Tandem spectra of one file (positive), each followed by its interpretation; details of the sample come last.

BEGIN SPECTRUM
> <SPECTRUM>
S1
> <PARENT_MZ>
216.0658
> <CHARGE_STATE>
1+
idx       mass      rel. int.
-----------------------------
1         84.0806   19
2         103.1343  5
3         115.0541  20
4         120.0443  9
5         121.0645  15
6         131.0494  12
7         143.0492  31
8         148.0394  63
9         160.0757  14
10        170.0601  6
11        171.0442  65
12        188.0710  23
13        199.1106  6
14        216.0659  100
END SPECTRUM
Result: Likely formula C12H9NO3 ([M+H]+, ion C12H10NO3+). Eluted at 4.9 min.
Assigned peaks: 216.0659 C12H10NO3+ (precursor) | 188.0710 C11H10NO2+ (loss of CO) | 171.0442 C11H7O2+ (loss of CH3NO) | 170.0601 C11H8NO+ (loss of CH2O2) | 160.0757 C10H10NO+ (loss of C2O2) | 148.0394 C8H6NO2+ (loss of C4H4O) | 143.0492 C10H7O+ (loss of C2H3NO2) | 131.0494 C9H7O+ (loss of C3H3NO2) | 120.0443 C7H6NO+ (loss of C5H4O2) | 115.0541 C9H7+

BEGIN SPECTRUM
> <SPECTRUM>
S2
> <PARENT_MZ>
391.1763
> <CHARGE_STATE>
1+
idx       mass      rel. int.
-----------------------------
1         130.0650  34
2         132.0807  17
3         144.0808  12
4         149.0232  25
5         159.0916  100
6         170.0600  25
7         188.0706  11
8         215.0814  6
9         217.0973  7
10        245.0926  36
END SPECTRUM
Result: Putatively H-trp-trp-oh (C22H22N4O3, [M+H]+): NC(Cc1c[nH]c2ccccc12)C(=O)NC(Cc1c[nH]c2ccccc12)C(=O)O. Class: Carboxylic acids and derivatives. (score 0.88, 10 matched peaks). Eluted at 4.9 min.
Assigned peaks: 245.0926 C13H13N2O3+ | 217.0973 C12H13N2O2+ | 215.0814 C12H11N2O2+ | 188.0706 C11H10NO2+ (piece *C(Cc1c[nH]c2ccccc12)C(=O)O) | 170.0600 C11H8NO+ | 159.0916 C10H11N2+ tryptophan immonium | 149.0232 C8H5O3+ | 144.0808 C10H10N+ | 132.0807 C9H10N+ (piece *Cc1c[nH]c2ccccc12) | 130.0650 C9H8N+ indolylmethyl (quinolinium)

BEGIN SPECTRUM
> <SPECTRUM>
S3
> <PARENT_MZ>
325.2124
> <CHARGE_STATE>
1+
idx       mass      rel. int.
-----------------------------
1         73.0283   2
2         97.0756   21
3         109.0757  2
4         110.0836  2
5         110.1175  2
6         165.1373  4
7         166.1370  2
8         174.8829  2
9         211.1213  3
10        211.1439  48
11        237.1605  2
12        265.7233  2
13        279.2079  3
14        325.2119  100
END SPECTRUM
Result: Ion formula C17H29N2O4+; adduct and structure open. Eluted at 5.0 min.
Assigned peaks: 325.2119 C17H29N2O4+ (precursor) | 211.1439 C11H19N2O2+ | 109.0757 C6H9N2+ | 97.0756 C5H9N2+

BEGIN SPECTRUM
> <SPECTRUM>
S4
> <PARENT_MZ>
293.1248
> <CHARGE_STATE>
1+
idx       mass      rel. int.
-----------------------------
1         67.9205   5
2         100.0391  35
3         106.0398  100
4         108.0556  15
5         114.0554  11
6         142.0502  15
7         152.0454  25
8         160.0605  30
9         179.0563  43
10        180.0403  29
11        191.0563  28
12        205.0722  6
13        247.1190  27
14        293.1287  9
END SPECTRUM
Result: Best ion formula, uncertain: C13H17N4O4+. Eluted at 4.8 min.
Assigned peaks: 247.1190 C12H15N4O2+ (loss of CH2O2) | 205.0722 C9H9N4O2+ (loss of C4H8O2) | 191.0563 C8H7N4O2+ | 180.0403 C7H6N3O3+ | 179.0563 C7H7N4O2+ | 160.0605 C6H10NO4+ | 152.0454 C6H6N3O2+ | 142.0502 C6H8NO3+ | 114.0554 C5H8NO2+ | 108.0556 C5H6N3+ | 106.0398 C5H4N3+ | 100.0391 C4H6NO2+

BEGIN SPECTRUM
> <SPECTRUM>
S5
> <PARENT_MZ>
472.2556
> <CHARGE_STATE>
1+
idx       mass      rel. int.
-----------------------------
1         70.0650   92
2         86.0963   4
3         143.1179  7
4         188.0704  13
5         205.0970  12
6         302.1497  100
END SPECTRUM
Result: Likely formula C24H33N5O5 ([M+H]+, ion C24H34N5O5+). Eluted at 4.9 min.
Candidates for C24H33N5O5 [M+H]+, with the chance of each: CCC(C)C(NC(=O)CN)C(=O)N1CCCC1C(=O)NC(Cc1c[nH]c2ccccc12)C(=O)O (in silico) (13%) | CC(C)CC(NC(=O)CN)C(=O)N1CCCC1C(=O)NC(Cc1c[nH]c2ccccc12)C(=O)O (in silico) (9%) | none of these (78%)
Assigned peaks: 302.1497 C16H20N3O3+ | 205.0970 C11H13N2O2+ | 188.0704 C11H10NO2+ | 143.1179 C7H15N2O+ | 86.0963 C5H12N+ | 70.0650 C4H8N+

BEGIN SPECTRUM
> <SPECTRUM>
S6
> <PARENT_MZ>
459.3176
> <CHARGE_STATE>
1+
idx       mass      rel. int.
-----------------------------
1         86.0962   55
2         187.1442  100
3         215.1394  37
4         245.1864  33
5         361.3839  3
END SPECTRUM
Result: Likely formula C22H42N4O6 ([M+H]+, ion C22H43N4O6+). Eluted at 5.1 min.
Assigned peaks: 245.1864 C12H25N2O3+ | 215.1394 C10H19N2O3+ | 187.1442 C9H19N2O2+ | 86.0962 C5H12N+

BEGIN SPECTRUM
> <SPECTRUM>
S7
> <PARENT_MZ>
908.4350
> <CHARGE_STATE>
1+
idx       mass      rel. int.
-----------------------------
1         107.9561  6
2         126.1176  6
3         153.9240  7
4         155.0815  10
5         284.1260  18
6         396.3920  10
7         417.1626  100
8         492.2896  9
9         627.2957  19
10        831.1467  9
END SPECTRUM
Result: No annotation. Eluted at 4.8 min.

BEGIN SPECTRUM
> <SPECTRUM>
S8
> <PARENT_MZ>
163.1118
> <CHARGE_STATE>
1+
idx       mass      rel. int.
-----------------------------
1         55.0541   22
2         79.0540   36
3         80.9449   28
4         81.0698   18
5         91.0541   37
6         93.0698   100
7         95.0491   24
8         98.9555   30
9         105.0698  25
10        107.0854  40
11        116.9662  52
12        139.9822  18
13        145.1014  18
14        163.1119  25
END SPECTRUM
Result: Ion formula C11H15O+; adduct and structure open. Eluted at 5.0 min.
Assigned peaks: 163.1119 C11H15O+ (precursor) | 145.1014 C11H13+ (loss of H2O) | 107.0854 C8H11+ (loss of C3H4O) | 105.0698 C8H9+ (loss of C3H6O) | 95.0491 C6H7O+ (loss of C5H8) | 93.0698 C7H9+ (loss of C4H6O) | 91.0541 C7H7+ (loss of C4H8O) | 81.0698 C6H9+ (loss of C5H6O) | 79.0540 C6H7+ (loss of C5H8O) | 55.0541 C4H7+

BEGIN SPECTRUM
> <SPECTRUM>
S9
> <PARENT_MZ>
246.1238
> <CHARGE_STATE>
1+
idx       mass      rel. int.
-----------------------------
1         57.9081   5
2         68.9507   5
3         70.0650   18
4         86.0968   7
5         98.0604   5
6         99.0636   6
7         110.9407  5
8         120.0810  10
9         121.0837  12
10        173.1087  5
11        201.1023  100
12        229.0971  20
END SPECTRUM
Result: Likely formula C13H15N3O2 ([M+H]+, ion C13H16N3O2+). Eluted at 4.9 min.
Assigned peaks: 229.0971 C13H13N2O2+ (loss of NH3) | 201.1023 C12H13N2O+ (loss of CH3NO) | 120.0810 C8H10N+ | 98.0604 C5H8NO+ | 86.0968 C5H12N+ | 70.0650 C4H8N+

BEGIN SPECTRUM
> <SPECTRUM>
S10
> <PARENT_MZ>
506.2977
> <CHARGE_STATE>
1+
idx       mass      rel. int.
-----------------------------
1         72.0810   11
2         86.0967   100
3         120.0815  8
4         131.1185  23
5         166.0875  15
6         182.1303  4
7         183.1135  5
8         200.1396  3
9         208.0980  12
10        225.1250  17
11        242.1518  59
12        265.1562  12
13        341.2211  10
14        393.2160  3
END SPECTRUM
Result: Likely formula C25H39N5O6 ([M+H]+, ion C25H40N5O6+). Likely class: Polypeptides. Eluted at 4.7 min.
Candidates for C25H39N5O6 [M+H]+, with the chance of each: CCC(C)C(N)C(=O)NC(CCC(N)=O)C(=O)NC(C(=O)NC(Cc1ccccc1)C(=O)O)C(C)C (in silico) (16%) | CC(C)CC(N)C(=O)NC(CCC(N)=O)C(=O)NC(C(=O)NC(Cc1ccccc1)C(=O)O)C(C)C (in silico) (3%) | none of these (81%)
Assigned peaks: 341.2211 C21H29N2O2+ | 265.1562 C17H19N3+• | 225.1250 C14H15N3+• | 183.1135 C9H15N2O2+ | 131.1185 C6H15N2O+ | 120.0815 C8H10N+ | 86.0967 C5H12N+ | 72.0810 C4H10N+

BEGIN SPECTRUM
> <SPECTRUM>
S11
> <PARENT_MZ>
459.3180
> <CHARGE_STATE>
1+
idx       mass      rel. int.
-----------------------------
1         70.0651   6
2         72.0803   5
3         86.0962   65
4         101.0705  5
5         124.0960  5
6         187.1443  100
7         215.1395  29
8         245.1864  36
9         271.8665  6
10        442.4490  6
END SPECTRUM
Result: Likely formula C22H42N4O6 ([M+H]+, ion C22H43N4O6+). Eluted at 4.8 min.
Assigned peaks: 245.1864 C12H25N2O3+ | 215.1395 C10H19N2O3+ | 187.1443 C9H19N2O2+ | 101.0705 C4H9N2O+ | 86.0962 C5H12N+ | 72.0803 C4H10N+ | 70.0651 C4H8N+

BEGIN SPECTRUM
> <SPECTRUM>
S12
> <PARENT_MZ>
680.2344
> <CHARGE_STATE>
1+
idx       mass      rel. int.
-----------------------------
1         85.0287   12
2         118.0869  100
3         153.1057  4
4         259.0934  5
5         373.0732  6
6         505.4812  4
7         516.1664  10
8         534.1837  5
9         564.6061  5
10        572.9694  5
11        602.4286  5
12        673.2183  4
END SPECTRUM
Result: No annotation. Eluted at 5.0 min.

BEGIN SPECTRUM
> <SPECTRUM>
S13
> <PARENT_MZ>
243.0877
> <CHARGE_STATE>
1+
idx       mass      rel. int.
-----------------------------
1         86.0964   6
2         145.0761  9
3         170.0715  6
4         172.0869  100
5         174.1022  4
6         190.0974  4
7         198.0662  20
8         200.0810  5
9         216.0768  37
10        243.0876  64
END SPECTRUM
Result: Neutral formula C12H10N4O2 ([M+H]+); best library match lumichrome, SMILES c1c(C)c(C)cc2nc3nc(O)nc(O)c3nc12. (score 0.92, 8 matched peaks). Eluted at 4.9 min.
Assigned peaks: 243.0876 C12H11N4O2+ (precursor) | 216.0768 C11H10N3O2+ (loss of HCN) | 200.0810 C11H10N3O+ (loss of HNCO) | 198.0662 C11H8N3O+ (loss of CH3NO) | 172.0869 C10H10N3+ (loss of C2HNO2) | 170.0715 C10H8N3+ (loss of C2H3NO2) | 145.0761 C9H9N2+ (loss of C3H2N2O2)

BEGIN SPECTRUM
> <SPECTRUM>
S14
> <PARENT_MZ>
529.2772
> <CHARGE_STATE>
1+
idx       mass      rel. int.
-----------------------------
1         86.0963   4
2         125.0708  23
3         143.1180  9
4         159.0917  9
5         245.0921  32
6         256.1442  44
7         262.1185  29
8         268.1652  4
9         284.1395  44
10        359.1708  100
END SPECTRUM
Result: Likely formula C26H36N6O6 ([M+H]+, ion C26H37N6O6+). Likely class: Polypeptides. Eluted at 4.7 min.
Candidates for C26H36N6O6 [M+H]+, with the chance of each: CCC(C)C(NC(=O)CN)C(=O)N1CCCC1C(=O)NC(Cc1c[nH]c2ccccc12)C(=O)NCC(=O)O (in silico) (7%) | CC(C)CC(NC(=O)CN)C(=O)N1CCCC1C(=O)NC(Cc1c[nH]c2ccccc12)C(=O)NCC(=O)O (in silico) (7%) | none of these (86%)
Assigned peaks: 359.1708 C18H23N4O4+ | 284.1395 C16H18N3O2+ | 262.1185 C13H16N3O3+ | 256.1442 C15H18N3O+ | 245.0921 C13H13N2O3+ | 159.0917 C10H11N2+ | 143.1180 C7H15N2O+ | 125.0708 C6H9N2O+ | 86.0963 C5H12N+

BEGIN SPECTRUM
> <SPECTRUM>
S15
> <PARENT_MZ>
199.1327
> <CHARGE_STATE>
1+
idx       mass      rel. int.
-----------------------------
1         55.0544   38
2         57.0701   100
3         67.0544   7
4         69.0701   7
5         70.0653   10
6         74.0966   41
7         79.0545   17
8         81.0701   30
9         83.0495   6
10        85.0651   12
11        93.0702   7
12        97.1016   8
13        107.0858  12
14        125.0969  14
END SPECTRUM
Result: Ion formula C11H19O3+; adduct and structure open. Eluted at 5.0 min.
Assigned peaks: 125.0969 C8H13O+ (loss of C3H6O2) | 107.0858 C8H11+ (loss of C3H8O3) | 97.1016 C7H13+ | 93.0702 C7H9+ | 85.0651 C5H9O+ | 83.0495 C5H7O+ | 81.0701 C6H9+ | 79.0545 C6H7+ | 69.0701 C5H9+ | 67.0544 C5H7+ | 57.0701 C4H9+ | 55.0544 C4H7+

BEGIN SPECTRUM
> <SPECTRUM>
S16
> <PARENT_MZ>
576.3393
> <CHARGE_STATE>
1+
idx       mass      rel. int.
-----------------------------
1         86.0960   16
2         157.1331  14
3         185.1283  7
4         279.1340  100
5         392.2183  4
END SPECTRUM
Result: Likely formula C29H45N5O7 ([M+H]+, ion C29H46N5O7+). Likely class: Polypeptides. Eluted at 4.8 min.
Assigned peaks: 392.2183 C20H30N3O5+ | 279.1340 C14H19N2O4+ | 185.1283 C9H17N2O2+ | 157.1331 C8H17N2O+ | 86.0960 C5H12N+

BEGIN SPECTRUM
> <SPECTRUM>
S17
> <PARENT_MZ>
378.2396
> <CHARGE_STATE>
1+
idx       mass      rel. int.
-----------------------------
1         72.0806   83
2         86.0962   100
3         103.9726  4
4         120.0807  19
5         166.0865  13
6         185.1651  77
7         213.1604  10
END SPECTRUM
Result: Likely formula C20H31N3O4 ([M+H]+, ion C20H32N3O4+). Likely class: Polypeptides. Eluted at 4.7 min.
Candidates for C20H31N3O4 [M+H]+, with the chance of each: Ile-Val-Phe, CCC(C)C(N)C(=O)NC(C(=O)NC(Cc1ccccc1)C(=O)O)C(C)C (44%) | Leu-Val-Phe, CC(C)CC(N)C(=O)NC(C(=O)NC(Cc1ccccc1)C(=O)O)C(C)C (4%) | Val-Ile-Phe, CCC(C)C(NC(=O)C(N)C(C)C)C(=O)NC(Cc1ccccc1)C(=O)O (3%) | none of these (49%)
Assigned peaks: 213.1604 C11H21N2O2+ | 185.1651 C10H21N2O+ | 166.0865 C9H12NO2+ | 120.0807 C8H10N+ | 86.0962 C5H12N+ | 72.0806 C4H10N+

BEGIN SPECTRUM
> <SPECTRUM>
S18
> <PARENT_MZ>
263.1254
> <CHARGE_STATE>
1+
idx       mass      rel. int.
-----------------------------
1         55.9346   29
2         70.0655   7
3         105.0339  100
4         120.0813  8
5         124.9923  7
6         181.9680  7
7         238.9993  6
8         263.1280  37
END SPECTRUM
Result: No confident match or formula. Eluted at 5.1 min.

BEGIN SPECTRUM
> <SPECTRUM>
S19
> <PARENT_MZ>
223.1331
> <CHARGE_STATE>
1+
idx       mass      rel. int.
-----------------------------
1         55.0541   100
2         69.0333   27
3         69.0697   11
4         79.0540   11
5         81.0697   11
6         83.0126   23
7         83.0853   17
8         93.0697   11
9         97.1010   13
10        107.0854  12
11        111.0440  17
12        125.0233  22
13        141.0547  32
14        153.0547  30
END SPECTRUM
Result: Ion formula C13H19O3+; adduct and structure open. Eluted at 5.0 min.
Assigned peaks: 153.0547 C8H9O3+ (loss of C5H10) | 141.0547 C7H9O3+ (loss of C6H10) | 125.0233 C6H5O3+ (loss of C7H14) | 111.0440 C6H7O2+ | 107.0854 C8H11+ | 97.1010 C7H13+ | 93.0697 C7H9+ | 83.0853 C6H11+ | 83.0126 C4H3O2+ | 81.0697 C6H9+ | 79.0540 C6H7+ | 69.0697 C5H9+ | 69.0333 C4H5O+ | 55.0541 C4H7+

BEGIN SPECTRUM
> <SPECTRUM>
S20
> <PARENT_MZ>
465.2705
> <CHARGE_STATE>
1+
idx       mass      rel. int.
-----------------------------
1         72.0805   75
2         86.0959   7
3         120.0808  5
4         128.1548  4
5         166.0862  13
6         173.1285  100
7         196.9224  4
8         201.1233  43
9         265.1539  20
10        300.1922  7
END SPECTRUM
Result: Likely formula C23H36N4O6 ([M+H]+, ion C23H37N4O6+). Likely class: Polypeptides. Eluted at 4.9 min.
Candidates for C23H36N4O6 [M+H]+, with the chance of each: CCC(C)C(NC(=O)C(N)CO)C(=O)NC(C(=O)NC(Cc1ccccc1)C(=O)O)C(C)C (in silico) (9%) | CC(C)CC(NC(=O)C(N)CO)C(=O)NC(C(=O)NC(Cc1ccccc1)C(=O)O)C(C)C (in silico) (4%) | none of these (87%)
Assigned peaks: 300.1922 C14H26N3O4+ | 265.1539 C14H21N2O3+ | 201.1233 C9H17N2O3+ | 173.1285 C8H17N2O2+ | 166.0862 C9H12NO2+ | 120.0808 C8H10N+ | 86.0959 C5H12N+ | 72.0805 C4H10N+

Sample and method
Organism: Amycolatopsis japonicum
Mass spectrometer: Orbitrap ID-X
Study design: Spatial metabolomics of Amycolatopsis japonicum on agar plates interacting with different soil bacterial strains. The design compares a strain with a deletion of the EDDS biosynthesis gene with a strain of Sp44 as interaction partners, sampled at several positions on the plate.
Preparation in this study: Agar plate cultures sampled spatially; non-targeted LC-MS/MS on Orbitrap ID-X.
Setting: agar plate
Project: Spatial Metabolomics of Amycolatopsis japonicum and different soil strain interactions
